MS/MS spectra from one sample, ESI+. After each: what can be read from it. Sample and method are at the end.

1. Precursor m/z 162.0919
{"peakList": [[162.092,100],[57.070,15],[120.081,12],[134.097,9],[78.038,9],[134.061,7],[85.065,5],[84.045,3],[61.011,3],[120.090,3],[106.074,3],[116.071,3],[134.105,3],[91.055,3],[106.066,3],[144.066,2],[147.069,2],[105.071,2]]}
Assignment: Ion formula C10H12NO+; adduct and structure open. Energy setting: 40.
Peak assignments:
- 162.092 C10H12NO+ precursor
- 147.069 C9H9NO+•
- 134.097 C9H12N+ (loss of CO)
- 134.061 C8H8NO+ (loss of C2H4)
- 120.081 C8H10N+ (loss of C2H2O)
- 106.066 C7H8N+ (loss of C3H4O)
- 105.071 C8H9+ (loss of C2H3NO)
- 91.055 C7H7+ (loss of C3H5NO)
- 85.065 C5H9O+ (loss of C5H3N)
- 84.045 C4H6NO+ (loss of C6H6)
- 57.070 C4H9+

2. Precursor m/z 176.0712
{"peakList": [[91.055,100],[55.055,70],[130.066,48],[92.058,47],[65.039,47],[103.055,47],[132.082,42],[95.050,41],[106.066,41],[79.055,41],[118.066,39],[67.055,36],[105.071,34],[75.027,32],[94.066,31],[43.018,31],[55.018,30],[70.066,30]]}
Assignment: Ion formula C10H10NO2+; adduct and structure open. Energy setting: 90.
Peak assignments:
- 132.082 C9H10N+ (loss of CO2)
- 130.066 C9H8N+ (loss of CH2O2)
- 118.066 C8H8N+ (loss of C2H2O2)
- 106.066 C7H8N+ (loss of C3H2O2)
- 105.071 C8H9+ (loss of C2HNO2)
- 103.055 C8H7+ (loss of C2H3NO2)
- 95.050 C6H7O+ (loss of C4H3NO)
- 94.066 C6H8N+ (loss of C4H2O2)
- 91.055 C7H7+ (loss of C3H3NO2)
- 79.055 C6H7+ (loss of C4H3NO2)
- 67.055 C5H7+
- 65.039 C5H5+
- 55.055 C4H7+
- 55.018 C3H3O+
- 43.018 C2H3O+

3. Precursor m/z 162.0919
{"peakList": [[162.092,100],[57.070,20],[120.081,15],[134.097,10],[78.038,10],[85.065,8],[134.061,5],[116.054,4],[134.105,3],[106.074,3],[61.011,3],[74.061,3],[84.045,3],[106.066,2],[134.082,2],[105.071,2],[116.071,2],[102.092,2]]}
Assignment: Ion formula C10H12NO+; adduct and structure open. Energy setting: 40.
Peak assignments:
- 162.092 C10H12NO+ precursor
- 134.097 C9H12N+ (loss of CO)
- 134.061 C8H8NO+ (loss of C2H4)
- 120.081 C8H10N+ (loss of C2H2O)
- 106.066 C7H8N+ (loss of C3H4O)
- 105.071 C8H9+ (loss of C2H3NO)
- 85.065 C5H9O+ (loss of C5H3N)
- 84.045 C4H6NO+ (loss of C6H6)
- 74.061 C3H8NO+ (loss of C7H4)
- 57.070 C4H9+

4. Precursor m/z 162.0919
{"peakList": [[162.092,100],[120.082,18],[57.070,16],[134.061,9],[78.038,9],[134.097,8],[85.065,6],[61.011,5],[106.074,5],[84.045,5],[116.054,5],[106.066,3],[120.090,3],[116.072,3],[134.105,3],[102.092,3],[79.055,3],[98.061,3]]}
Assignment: Ion formula C10H12NO+; adduct and structure open. Energy setting: 40.
Peak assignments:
- 162.092 C10H12NO+ precursor
- 134.097 C9H12N+ (loss of CO)
- 134.061 C8H8NO+ (loss of C2H4)
- 120.082 C8H10N+ (loss of C2H2O)
- 106.066 C7H8N+ (loss of C3H4O)
- 98.061 C5H8NO+ (loss of C5H4)
- 85.065 C5H9O+ (loss of C5H3N)
- 84.045 C4H6NO+ (loss of C6H6)
- 79.055 C6H7+ (loss of C4H5NO)
- 57.070 C4H9+

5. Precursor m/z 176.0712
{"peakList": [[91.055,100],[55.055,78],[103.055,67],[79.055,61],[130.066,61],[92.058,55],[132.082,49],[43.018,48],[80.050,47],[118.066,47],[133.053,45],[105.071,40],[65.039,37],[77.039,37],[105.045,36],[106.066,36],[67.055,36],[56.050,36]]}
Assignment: Ion formula C10H10NO2+; adduct and structure open. Energy setting: 90.
Peak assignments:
- 133.053 C8H7NO+•
- 132.082 C9H10N+ (loss of CO2)
- 130.066 C9H8N+ (loss of CH2O2)
- 118.066 C8H8N+ (loss of C2H2O2)
- 106.066 C7H8N+ (loss of C3H2O2)
- 105.071 C8H9+ (loss of C2HNO2)
- 103.055 C8H7+ (loss of C2H3NO2)
- 91.055 C7H7+ (loss of C3H3NO2)
- 80.050 C5H6N+ (loss of C5H4O2)
- 79.055 C6H7+ (loss of C4H3NO2)
- 77.039 C6H5+ (loss of C4H5NO2)
- 67.055 C5H7+
- 65.039 C5H5+
- 56.050 C3H6N+
- 55.055 C4H7+
- 43.018 C2H3O+

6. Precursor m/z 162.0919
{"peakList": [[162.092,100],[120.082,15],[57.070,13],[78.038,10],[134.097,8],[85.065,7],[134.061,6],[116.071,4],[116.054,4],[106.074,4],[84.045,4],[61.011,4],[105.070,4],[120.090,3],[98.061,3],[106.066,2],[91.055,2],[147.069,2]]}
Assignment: Ion formula C10H12NO+; adduct and structure open. Energy setting: 40.
Peak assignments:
- 162.092 C10H12NO+ precursor
- 147.069 C9H9NO+•
- 134.097 C9H12N+ (loss of CO)
- 134.061 C8H8NO+ (loss of C2H4)
- 120.082 C8H10N+ (loss of C2H2O)
- 106.066 C7H8N+ (loss of C3H4O)
- 105.070 C8H9+ (loss of C2H3NO)
- 98.061 C5H8NO+ (loss of C5H4)
- 91.055 C7H7+ (loss of C3H5NO)
- 85.065 C5H9O+ (loss of C5H3N)
- 84.045 C4H6NO+ (loss of C6H6)
- 57.070 C4H9+

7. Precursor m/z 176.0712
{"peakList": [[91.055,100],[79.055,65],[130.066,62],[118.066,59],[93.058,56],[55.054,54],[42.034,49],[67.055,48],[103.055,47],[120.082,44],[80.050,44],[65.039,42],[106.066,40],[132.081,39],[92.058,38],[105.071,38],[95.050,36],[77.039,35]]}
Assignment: Ion formula C10H10NO2+; adduct and structure open. Energy setting: 90.
Peak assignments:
- 132.081 C9H10N+ (loss of CO2)
- 130.066 C9H8N+ (loss of CH2O2)
- 120.082 C8H10N+ (loss of C2O2)
- 118.066 C8H8N+ (loss of C2H2O2)
- 106.066 C7H8N+ (loss of C3H2O2)
- 105.071 C8H9+ (loss of C2HNO2)
- 103.055 C8H7+ (loss of C2H3NO2)
- 95.050 C6H7O+ (loss of C4H3NO)
- 93.058 C6H7N+•
- 91.055 C7H7+ (loss of C3H3NO2)
- 80.050 C5H6N+ (loss of C5H4O2)
- 79.055 C6H7+ (loss of C4H3NO2)
- 77.039 C6H5+ (loss of C4H5NO2)
- 67.055 C5H7+
- 65.039 C5H5+
- 55.054 C4H7+
- 42.034 C2H4N+

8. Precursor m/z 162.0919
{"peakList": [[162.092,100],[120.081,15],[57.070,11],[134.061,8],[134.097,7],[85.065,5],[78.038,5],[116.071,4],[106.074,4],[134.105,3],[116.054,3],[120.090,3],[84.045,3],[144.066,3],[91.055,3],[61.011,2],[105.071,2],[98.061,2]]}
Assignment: Ion formula C10H12NO+; adduct and structure open. Energy setting: 40.
Peak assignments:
- 162.092 C10H12NO+ precursor
- 134.097 C9H12N+ (loss of CO)
- 134.061 C8H8NO+ (loss of C2H4)
- 120.081 C8H10N+ (loss of C2H2O)
- 105.071 C8H9+ (loss of C2H3NO)
- 98.061 C5H8NO+ (loss of C5H4)
- 91.055 C7H7+ (loss of C3H5NO)
- 85.065 C5H9O+ (loss of C5H3N)
- 84.045 C4H6NO+ (loss of C6H6)
- 57.070 C4H9+

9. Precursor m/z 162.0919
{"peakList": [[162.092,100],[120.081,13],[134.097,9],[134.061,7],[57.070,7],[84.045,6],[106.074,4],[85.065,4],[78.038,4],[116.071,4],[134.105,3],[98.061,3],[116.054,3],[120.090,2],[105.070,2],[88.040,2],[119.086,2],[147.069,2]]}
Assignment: Ion formula C10H12NO+; adduct and structure open. Energy setting: 40.
Peak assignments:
- 162.092 C10H12NO+ precursor
- 147.069 C9H9NO+•
- 134.097 C9H12N+ (loss of CO)
- 134.061 C8H8NO+ (loss of C2H4)
- 120.081 C8H10N+ (loss of C2H2O)
- 119.086 C9H11+ (loss of HNCO)
- 105.070 C8H9+ (loss of C2H3NO)
- 98.061 C5H8NO+ (loss of C5H4)
- 85.065 C5H9O+ (loss of C5H3N)
- 84.045 C4H6NO+ (loss of C6H6)
- 57.070 C4H9+

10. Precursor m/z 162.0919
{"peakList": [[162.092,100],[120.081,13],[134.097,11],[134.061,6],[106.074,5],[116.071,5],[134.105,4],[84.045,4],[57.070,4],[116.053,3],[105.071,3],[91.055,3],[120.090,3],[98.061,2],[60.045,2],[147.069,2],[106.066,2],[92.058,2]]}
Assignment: Ion formula C10H12NO+; adduct and structure open. Energy setting: 40.
Peak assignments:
- 162.092 C10H12NO+ precursor
- 147.069 C9H9NO+•
- 134.097 C9H12N+ (loss of CO)
- 134.061 C8H8NO+ (loss of C2H4)
- 120.081 C8H10N+ (loss of C2H2O)
- 106.066 C7H8N+ (loss of C3H4O)
- 105.071 C8H9+ (loss of C2H3NO)
- 98.061 C5H8NO+ (loss of C5H4)
- 91.055 C7H7+ (loss of C3H5NO)
- 84.045 C4H6NO+ (loss of C6H6)
- 60.045 C2H6NO+
- 57.070 C4H9+

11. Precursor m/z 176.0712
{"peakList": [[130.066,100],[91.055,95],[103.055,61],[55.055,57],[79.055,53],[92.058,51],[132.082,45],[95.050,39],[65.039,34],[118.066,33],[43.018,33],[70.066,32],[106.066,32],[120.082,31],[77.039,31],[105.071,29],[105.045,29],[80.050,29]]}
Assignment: Ion C10H10NO2+, likely [M+H]+ of C10H9NO2; structure open. Energy setting: 90.
Peak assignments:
- 132.082 C9H10N+ (loss of CO2)
- 130.066 C9H8N+ (loss of CH2O2)
- 120.082 C8H10N+ (loss of C2O2)
- 118.066 C8H8N+ (loss of C2H2O2)
- 106.066 C7H8N+ (loss of C3H2O2)
- 105.071 C8H9+ (loss of C2HNO2)
- 103.055 C8H7+ (loss of C2H3NO2)
- 95.050 C6H7O+ (loss of C4H3NO)
- 91.055 C7H7+ (loss of C3H3NO2)
- 80.050 C5H6N+ (loss of C5H4O2)
- 79.055 C6H7+ (loss of C4H3NO2)
- 77.039 C6H5+ (loss of C4H5NO2)
- 65.039 C5H5+
- 55.055 C4H7+
- 43.018 C2H3O+

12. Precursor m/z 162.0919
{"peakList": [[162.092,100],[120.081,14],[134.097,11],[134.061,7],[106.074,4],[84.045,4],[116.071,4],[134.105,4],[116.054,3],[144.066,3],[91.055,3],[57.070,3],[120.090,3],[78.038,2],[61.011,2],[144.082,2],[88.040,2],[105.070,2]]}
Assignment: Ion formula C10H12NO+; adduct and structure open. Energy setting: 40.
Peak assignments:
- 162.092 C10H12NO+ precursor
- 144.082 C10H10N+ (loss of H2O)
- 134.097 C9H12N+ (loss of CO)
- 134.061 C8H8NO+ (loss of C2H4)
- 120.081 C8H10N+ (loss of C2H2O)
- 105.070 C8H9+ (loss of C2H3NO)
- 91.055 C7H7+ (loss of C3H5NO)
- 84.045 C4H6NO+ (loss of C6H6)
- 57.070 C4H9+

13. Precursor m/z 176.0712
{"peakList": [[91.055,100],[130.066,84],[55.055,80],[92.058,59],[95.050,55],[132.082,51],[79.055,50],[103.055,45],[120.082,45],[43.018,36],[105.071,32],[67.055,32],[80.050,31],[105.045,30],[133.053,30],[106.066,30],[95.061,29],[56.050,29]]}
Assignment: Ion formula C10H10NO2+; adduct and structure open. Energy setting: 90.
Peak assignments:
- 133.053 C8H7NO+•
- 132.082 C9H10N+ (loss of CO2)
- 130.066 C9H8N+ (loss of CH2O2)
- 120.082 C8H10N+ (loss of C2O2)
- 106.066 C7H8N+ (loss of C3H2O2)
- 105.071 C8H9+ (loss of C2HNO2)
- 103.055 C8H7+ (loss of C2H3NO2)
- 95.050 C6H7O+ (loss of C4H3NO)
- 91.055 C7H7+ (loss of C3H3NO2)
- 80.050 C5H6N+ (loss of C5H4O2)
- 79.055 C6H7+ (loss of C4H3NO2)
- 67.055 C5H7+
- 56.050 C3H6N+
- 55.055 C4H7+
- 43.018 C2H3O+

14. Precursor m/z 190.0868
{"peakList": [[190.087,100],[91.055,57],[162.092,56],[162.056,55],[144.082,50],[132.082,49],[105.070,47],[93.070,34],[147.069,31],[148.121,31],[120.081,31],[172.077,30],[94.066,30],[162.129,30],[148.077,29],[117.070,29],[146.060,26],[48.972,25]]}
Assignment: Ion formula C11H12NO2+; adduct and structure open. Energy setting: 60.
Peak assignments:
- 190.087 C11H12NO2+ precursor
- 172.077 C11H10NO+ (loss of H2O)
- 162.092 C10H12NO+ (loss of CO)
- 162.056 C9H8NO2+ (loss of C2H4)
- 148.077 C9H10NO+ (loss of C2H2O)
- 147.069 C9H9NO+•
- 146.060 C9H8NO+ (loss of C2H4O)
- 144.082 C10H10N+ (loss of CH2O2)
- 132.082 C9H10N+ (loss of C2H2O2)
- 120.081 C8H10N+ (loss of C3H2O2)
- 117.070 C9H9+ (loss of C2H3NO2)
- 105.070 C8H9+ (loss of C3H3NO2)
- 94.066 C6H8N+ (loss of C5H4O2)
- 93.070 C7H9+ (loss of C4H3NO2)
- 91.055 C7H7+ (loss of C4H5NO2)
Ranked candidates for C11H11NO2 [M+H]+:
- Louisianin A, C=C=CC1=CN=C(O)C2CCC(=O)C12, p=0.28
- 7-prop-1-en-2-yl-4H-1,4-benzoxazin-3-one, C=C(C)c1ccc2c(c1)OCC(=O)N2, p=0.03
- not listed, p=0.69

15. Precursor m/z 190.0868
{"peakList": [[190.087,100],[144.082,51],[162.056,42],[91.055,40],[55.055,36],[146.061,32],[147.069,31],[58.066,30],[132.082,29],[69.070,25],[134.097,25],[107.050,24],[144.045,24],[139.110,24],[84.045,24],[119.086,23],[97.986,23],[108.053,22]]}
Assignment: Ion formula probably C11H12NO2+. Energy setting: 60.
Peak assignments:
- 190.087 C11H12NO2+ precursor
- 162.056 C9H8NO2+ (loss of C2H4)
- 147.069 C9H9NO+•
- 146.061 C9H8NO+ (loss of C2H4O)
- 144.082 C10H10N+ (loss of CH2O2)
- 144.045 C9H6NO+ (loss of C2H6O)
- 134.097 C9H12N+ (loss of C2O2)
- 132.082 C9H10N+ (loss of C2H2O2)
- 119.086 C9H11+ (loss of C2HNO2)
- 107.050 C7H7O+ (loss of C4H5NO)
- 91.055 C7H7+ (loss of C4H5NO2)
- 84.045 C4H6NO+
- 69.070 C5H9+
- 58.066 C3H8N+
- 55.055 C4H7+

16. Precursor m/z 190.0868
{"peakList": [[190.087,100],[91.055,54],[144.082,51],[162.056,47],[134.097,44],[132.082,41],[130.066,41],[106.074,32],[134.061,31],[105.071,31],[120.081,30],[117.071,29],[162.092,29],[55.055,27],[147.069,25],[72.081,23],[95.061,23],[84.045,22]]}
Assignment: Ion formula C11H12NO2+; adduct and structure open. Energy setting: 60.
Peak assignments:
- 190.087 C11H12NO2+ precursor
- 162.092 C10H12NO+ (loss of CO)
- 162.056 C9H8NO2+ (loss of C2H4)
- 147.069 C9H9NO+•
- 144.082 C10H10N+ (loss of CH2O2)
- 134.097 C9H12N+ (loss of C2O2)
- 134.061 C8H8NO+ (loss of C3H4O)
- 132.082 C9H10N+ (loss of C2H2O2)
- 130.066 C9H8N+ (loss of C2H4O2)
- 120.081 C8H10N+ (loss of C3H2O2)
- 117.071 C9H9+ (loss of C2H3NO2)
- 105.071 C8H9+ (loss of C3H3NO2)
- 91.055 C7H7+ (loss of C4H5NO2)
- 84.045 C4H6NO+
- 55.055 C4H7+
Ranked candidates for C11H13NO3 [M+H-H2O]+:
- N-acetylphenylalanine, CC(=O)NC(Cc1ccccc1)C(=O)O, p=0.13
- not listed, p=0.87

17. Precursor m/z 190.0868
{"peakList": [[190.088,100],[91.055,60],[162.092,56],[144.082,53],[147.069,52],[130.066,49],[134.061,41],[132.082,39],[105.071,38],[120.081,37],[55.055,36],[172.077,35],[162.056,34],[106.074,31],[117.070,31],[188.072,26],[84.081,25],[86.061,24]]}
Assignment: Ion formula C11H12NO2+; adduct and structure open. Energy setting: 60.
Peak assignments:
- 190.088 C11H12NO2+ precursor
- 172.077 C11H10NO+ (loss of H2O)
- 162.092 C10H12NO+ (loss of CO)
- 162.056 C9H8NO2+ (loss of C2H4)
- 147.069 C9H9NO+•
- 144.082 C10H10N+ (loss of CH2O2)
- 134.061 C8H8NO+ (loss of C3H4O)
- 132.082 C9H10N+ (loss of C2H2O2)
- 130.066 C9H8N+ (loss of C2H4O2)
- 120.081 C8H10N+ (loss of C3H2O2)
- 117.070 C9H9+ (loss of C2H3NO2)
- 105.071 C8H9+ (loss of C3H3NO2)
- 91.055 C7H7+ (loss of C4H5NO2)
- 86.061 C4H8NO+
- 55.055 C4H7+

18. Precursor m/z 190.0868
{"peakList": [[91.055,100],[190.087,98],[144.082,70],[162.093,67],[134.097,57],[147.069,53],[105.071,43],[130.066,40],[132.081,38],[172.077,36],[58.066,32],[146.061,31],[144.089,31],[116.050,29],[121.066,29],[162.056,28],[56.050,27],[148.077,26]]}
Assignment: Ion formula C11H12NO2+; adduct and structure open. Energy setting: 60.
Peak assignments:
- 190.087 C11H12NO2+ precursor
- 172.077 C11H10NO+ (loss of H2O)
- 162.093 C10H12NO+ (loss of CO)
- 162.056 C9H8NO2+ (loss of C2H4)
- 148.077 C9H10NO+ (loss of C2H2O)
- 147.069 C9H9NO+•
- 146.061 C9H8NO+ (loss of C2H4O)
- 144.082 C10H10N+ (loss of CH2O2)
- 134.097 C9H12N+ (loss of C2O2)
- 132.081 C9H10N+ (loss of C2H2O2)
- 130.066 C9H8N+ (loss of C2H4O2)
- 121.066 C8H9O+ (loss of C3H3NO)
- 116.050 C8H6N+ (loss of C3H6O2)
- 105.071 C8H9+ (loss of C3H3NO2)
- 91.055 C7H7+ (loss of C4H5NO2)
- 58.066 C3H8N+
- 56.050 C3H6N+

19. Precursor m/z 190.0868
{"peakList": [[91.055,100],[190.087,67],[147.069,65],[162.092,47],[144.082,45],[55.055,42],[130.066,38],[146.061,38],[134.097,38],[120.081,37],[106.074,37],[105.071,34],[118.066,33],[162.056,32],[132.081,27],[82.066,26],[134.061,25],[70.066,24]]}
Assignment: Ion formula C11H12NO2+; adduct and structure open. Energy setting: 60.
Peak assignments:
- 190.087 C11H12NO2+ precursor
- 162.092 C10H12NO+ (loss of CO)
- 162.056 C9H8NO2+ (loss of C2H4)
- 147.069 C9H9NO+•
- 146.061 C9H8NO+ (loss of C2H4O)
- 144.082 C10H10N+ (loss of CH2O2)
- 134.097 C9H12N+ (loss of C2O2)
- 134.061 C8H8NO+ (loss of C3H4O)
- 132.081 C9H10N+ (loss of C2H2O2)
- 130.066 C9H8N+ (loss of C2H4O2)
- 120.081 C8H10N+ (loss of C3H2O2)
- 118.066 C8H8N+ (loss of C3H4O2)
- 105.071 C8H9+ (loss of C3H3NO2)
- 91.055 C7H7+ (loss of C4H5NO2)
- 82.066 C5H8N+
- 70.066 C4H8N+
- 55.055 C4H7+

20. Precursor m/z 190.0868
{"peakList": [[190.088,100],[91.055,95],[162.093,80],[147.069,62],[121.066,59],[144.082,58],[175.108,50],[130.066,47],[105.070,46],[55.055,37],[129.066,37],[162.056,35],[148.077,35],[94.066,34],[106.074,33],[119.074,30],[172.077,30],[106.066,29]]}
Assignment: Ion formula probably C11H12NO2+. Energy setting: 60.
Peak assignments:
- 190.088 C11H12NO2+ precursor
- 172.077 C11H10NO+ (loss of H2O)
- 162.093 C10H12NO+ (loss of CO)
- 162.056 C9H8NO2+ (loss of C2H4)
- 148.077 C9H10NO+ (loss of C2H2O)
- 147.069 C9H9NO+•
- 144.082 C10H10N+ (loss of CH2O2)
- 130.066 C9H8N+ (loss of C2H4O2)
- 121.066 C8H9O+ (loss of C3H3NO)
- 119.074 C8H9N+•
- 106.066 C7H8N+ (loss of C4H4O2)
- 105.070 C8H9+ (loss of C3H3NO2)
- 94.066 C6H8N+ (loss of C5H4O2)
- 91.055 C7H7+ (loss of C4H5NO2)
- 55.055 C4H7+

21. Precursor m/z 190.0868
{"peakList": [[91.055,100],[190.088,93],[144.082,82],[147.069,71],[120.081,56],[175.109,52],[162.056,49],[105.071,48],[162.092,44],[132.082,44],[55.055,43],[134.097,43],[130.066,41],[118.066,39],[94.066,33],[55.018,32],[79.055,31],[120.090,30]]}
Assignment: Ion formula probably C11H12NO2+. Energy setting: 60.
Peak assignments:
- 190.088 C11H12NO2+ precursor
- 162.092 C10H12NO+ (loss of CO)
- 162.056 C9H8NO2+ (loss of C2H4)
- 147.069 C9H9NO+•
- 144.082 C10H10N+ (loss of CH2O2)
- 134.097 C9H12N+ (loss of C2O2)
- 132.082 C9H10N+ (loss of C2H2O2)
- 130.066 C9H8N+ (loss of C2H4O2)
- 120.081 C8H10N+ (loss of C3H2O2)
- 118.066 C8H8N+ (loss of C3H4O2)
- 105.071 C8H9+ (loss of C3H3NO2)
- 94.066 C6H8N+ (loss of C5H4O2)
- 91.055 C7H7+ (loss of C4H5NO2)
- 79.055 C6H7+
- 55.055 C4H7+
- 55.018 C3H3O+

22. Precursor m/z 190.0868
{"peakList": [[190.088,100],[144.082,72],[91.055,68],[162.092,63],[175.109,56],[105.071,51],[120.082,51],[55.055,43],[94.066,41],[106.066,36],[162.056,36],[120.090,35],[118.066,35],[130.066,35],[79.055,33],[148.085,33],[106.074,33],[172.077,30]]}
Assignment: Ion formula C11H12NO2+; adduct and structure open. Energy setting: 60.
Peak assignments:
- 190.088 C11H12NO2+ precursor
- 172.077 C11H10NO+ (loss of H2O)
- 162.092 C10H12NO+ (loss of CO)
- 162.056 C9H8NO2+ (loss of C2H4)
- 144.082 C10H10N+ (loss of CH2O2)
- 130.066 C9H8N+ (loss of C2H4O2)
- 120.082 C8H10N+ (loss of C3H2O2)
- 118.066 C8H8N+ (loss of C3H4O2)
- 106.066 C7H8N+ (loss of C4H4O2)
- 105.071 C8H9+ (loss of C3H3NO2)
- 94.066 C6H8N+ (loss of C5H4O2)
- 91.055 C7H7+ (loss of C4H5NO2)
- 79.055 C6H7+
- 55.055 C4H7+

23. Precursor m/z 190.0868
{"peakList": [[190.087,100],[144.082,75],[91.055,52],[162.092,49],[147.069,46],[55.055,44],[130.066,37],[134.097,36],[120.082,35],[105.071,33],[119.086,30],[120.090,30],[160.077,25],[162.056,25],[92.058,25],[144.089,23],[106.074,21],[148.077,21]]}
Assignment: Ion formula C11H12NO2+; adduct and structure open. Energy setting: 60.
Peak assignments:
- 190.087 C11H12NO2+ precursor
- 162.092 C10H12NO+ (loss of CO)
- 162.056 C9H8NO2+ (loss of C2H4)
- 160.077 C10H10NO+ (loss of CH2O)
- 148.077 C9H10NO+ (loss of C2H2O)
- 147.069 C9H9NO+•
- 144.082 C10H10N+ (loss of CH2O2)
- 134.097 C9H12N+ (loss of C2O2)
- 130.066 C9H8N+ (loss of C2H4O2)
- 120.082 C8H10N+ (loss of C3H2O2)
- 119.086 C9H11+ (loss of C2HNO2)
- 105.071 C8H9+ (loss of C3H3NO2)
- 91.055 C7H7+ (loss of C4H5NO2)
- 55.055 C4H7+

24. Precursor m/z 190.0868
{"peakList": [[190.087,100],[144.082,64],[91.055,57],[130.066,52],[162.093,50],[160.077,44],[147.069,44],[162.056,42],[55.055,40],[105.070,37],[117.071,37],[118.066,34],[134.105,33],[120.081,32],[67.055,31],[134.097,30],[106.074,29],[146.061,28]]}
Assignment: Ion formula C11H12NO2+; adduct and structure open. Energy setting: 60.
Peak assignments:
- 190.087 C11H12NO2+ precursor
- 162.093 C10H12NO+ (loss of CO)
- 162.056 C9H8NO2+ (loss of C2H4)
- 160.077 C10H10NO+ (loss of CH2O)
- 147.069 C9H9NO+•
- 146.061 C9H8NO+ (loss of C2H4O)
- 144.082 C10H10N+ (loss of CH2O2)
- 134.097 C9H12N+ (loss of C2O2)
- 130.066 C9H8N+ (loss of C2H4O2)
- 120.081 C8H10N+ (loss of C3H2O2)
- 118.066 C8H8N+ (loss of C3H4O2)
- 117.071 C9H9+ (loss of C2H3NO2)
- 105.070 C8H9+ (loss of C3H3NO2)
- 91.055 C7H7+ (loss of C4H5NO2)
- 67.055 C5H7+
- 55.055 C4H7+

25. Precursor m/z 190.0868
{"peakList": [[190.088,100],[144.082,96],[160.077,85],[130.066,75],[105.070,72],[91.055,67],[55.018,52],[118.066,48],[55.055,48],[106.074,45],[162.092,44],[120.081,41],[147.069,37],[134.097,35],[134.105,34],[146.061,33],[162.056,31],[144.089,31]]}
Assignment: Ion formula C11H12NO2+; adduct and structure open. Energy setting: 60.
Peak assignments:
- 190.088 C11H12NO2+ precursor
- 162.092 C10H12NO+ (loss of CO)
- 162.056 C9H8NO2+ (loss of C2H4)
- 160.077 C10H10NO+ (loss of CH2O)
- 147.069 C9H9NO+•
- 146.061 C9H8NO+ (loss of C2H4O)
- 144.082 C10H10N+ (loss of CH2O2)
- 134.097 C9H12N+ (loss of C2O2)
- 130.066 C9H8N+ (loss of C2H4O2)
- 120.081 C8H10N+ (loss of C3H2O2)
- 118.066 C8H8N+ (loss of C3H4O2)
- 105.070 C8H9+ (loss of C3H3NO2)
- 91.055 C7H7+ (loss of C4H5NO2)
- 55.055 C4H7+
- 55.018 C3H3O+

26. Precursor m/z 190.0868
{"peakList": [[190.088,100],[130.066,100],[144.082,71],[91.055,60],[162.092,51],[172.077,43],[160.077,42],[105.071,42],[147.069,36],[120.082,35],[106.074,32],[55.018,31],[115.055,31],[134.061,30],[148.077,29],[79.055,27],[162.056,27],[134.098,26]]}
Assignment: Ion formula C11H12NO2+; adduct and structure open. Energy setting: 60.
Peak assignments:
- 190.088 C11H12NO2+ precursor
- 172.077 C11H10NO+ (loss of H2O)
- 162.092 C10H12NO+ (loss of CO)
- 162.056 C9H8NO2+ (loss of C2H4)
- 160.077 C10H10NO+ (loss of CH2O)
- 148.077 C9H10NO+ (loss of C2H2O)
- 147.069 C9H9NO+•
- 144.082 C10H10N+ (loss of CH2O2)
- 134.098 C9H12N+ (loss of C2O2)
- 134.061 C8H8NO+ (loss of C3H4O)
- 130.066 C9H8N+ (loss of C2H4O2)
- 120.082 C8H10N+ (loss of C3H2O2)
- 115.055 C9H7+ (loss of C2H5NO2)
- 105.071 C8H9+ (loss of C3H3NO2)
- 91.055 C7H7+ (loss of C4H5NO2)
- 79.055 C6H7+
- 55.018 C3H3O+

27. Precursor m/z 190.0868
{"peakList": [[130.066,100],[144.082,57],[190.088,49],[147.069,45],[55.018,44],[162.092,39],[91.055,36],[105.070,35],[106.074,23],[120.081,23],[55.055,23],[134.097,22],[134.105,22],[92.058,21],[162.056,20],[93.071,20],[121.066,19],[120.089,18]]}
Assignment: Ion C11H12NO2+, likely [M+H]+ of C11H11NO2; structure open. Energy setting: 60.
Peak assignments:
- 190.088 C11H12NO2+ precursor
- 162.092 C10H12NO+ (loss of CO)
- 162.056 C9H8NO2+ (loss of C2H4)
- 147.069 C9H9NO+•
- 144.082 C10H10N+ (loss of CH2O2)
- 134.097 C9H12N+ (loss of C2O2)
- 130.066 C9H8N+ (loss of C2H4O2)
- 121.066 C8H9O+ (loss of C3H3NO)
- 120.081 C8H10N+ (loss of C3H2O2)
- 105.070 C8H9+ (loss of C3H3NO2)
- 93.071 C7H9+ (loss of C4H3NO2)
- 91.055 C7H7+ (loss of C4H5NO2)
- 55.055 C4H7+
- 55.018 C3H3O+
Ranked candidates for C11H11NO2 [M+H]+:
- Indole-3-propionic acid, O=C(O)CCc1c[nH]c2ccccc12, p=0.16
- 2-hydroxy-3-(1H-indol-3-yl)propanal, O=CC(O)Cc1c[nH]c2ccccc12, p=0.04
- not listed, p=0.80

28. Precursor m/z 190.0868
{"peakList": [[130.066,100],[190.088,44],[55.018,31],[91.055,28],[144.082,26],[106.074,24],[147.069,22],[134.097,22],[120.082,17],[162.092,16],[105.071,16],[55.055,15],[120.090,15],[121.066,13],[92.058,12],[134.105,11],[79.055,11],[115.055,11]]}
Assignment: Ion C11H12NO2+, likely [M+H]+ of C11H11NO2; structure open. Likely class: Indoles and derivatives. Energy setting: 60.
Peak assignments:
- 190.088 C11H12NO2+ precursor
- 162.092 C10H12NO+ (loss of CO)
- 147.069 C9H9NO+•
- 144.082 C10H10N+ (loss of CH2O2)
- 134.097 C9H12N+ (loss of C2O2)
- 130.066 C9H8N+ (loss of C2H4O2)
- 121.066 C8H9O+ (loss of C3H3NO)
- 120.082 C8H10N+ (loss of C3H2O2)
- 115.055 C9H7+ (loss of C2H5NO2)
- 105.071 C8H9+ (loss of C3H3NO2)
- 91.055 C7H7+ (loss of C4H5NO2)
- 79.055 C6H7+
- 55.055 C4H7+
- 55.018 C3H3O+
Ranked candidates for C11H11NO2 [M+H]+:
- Indole-3-propionic acid, O=C(O)CCc1c[nH]c2ccccc12, p=0.50
- not listed, p=0.50

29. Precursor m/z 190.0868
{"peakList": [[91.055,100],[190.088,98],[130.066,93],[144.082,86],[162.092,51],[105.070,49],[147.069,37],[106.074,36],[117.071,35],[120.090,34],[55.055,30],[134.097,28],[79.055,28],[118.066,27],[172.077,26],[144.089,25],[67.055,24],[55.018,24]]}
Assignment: Ion formula C11H12NO2+; adduct and structure open. Energy setting: 60.
Peak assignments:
- 190.088 C11H12NO2+ precursor
- 172.077 C11H10NO+ (loss of H2O)
- 162.092 C10H12NO+ (loss of CO)
- 147.069 C9H9NO+•
- 144.082 C10H10N+ (loss of CH2O2)
- 134.097 C9H12N+ (loss of C2O2)
- 130.066 C9H8N+ (loss of C2H4O2)
- 118.066 C8H8N+ (loss of C3H4O2)
- 117.071 C9H9+ (loss of C2H3NO2)
- 105.070 C8H9+ (loss of C3H3NO2)
- 91.055 C7H7+ (loss of C4H5NO2)
- 79.055 C6H7+
- 67.055 C5H7+
- 55.055 C4H7+
- 55.018 C3H3O+

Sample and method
Mass spectrometer: Thermo Orbitrap Exploris 480
Study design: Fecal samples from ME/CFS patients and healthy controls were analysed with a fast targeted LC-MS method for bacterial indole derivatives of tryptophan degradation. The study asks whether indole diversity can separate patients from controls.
Material: feces
Extract: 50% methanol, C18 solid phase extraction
Clinical group: ME/CFS patient
This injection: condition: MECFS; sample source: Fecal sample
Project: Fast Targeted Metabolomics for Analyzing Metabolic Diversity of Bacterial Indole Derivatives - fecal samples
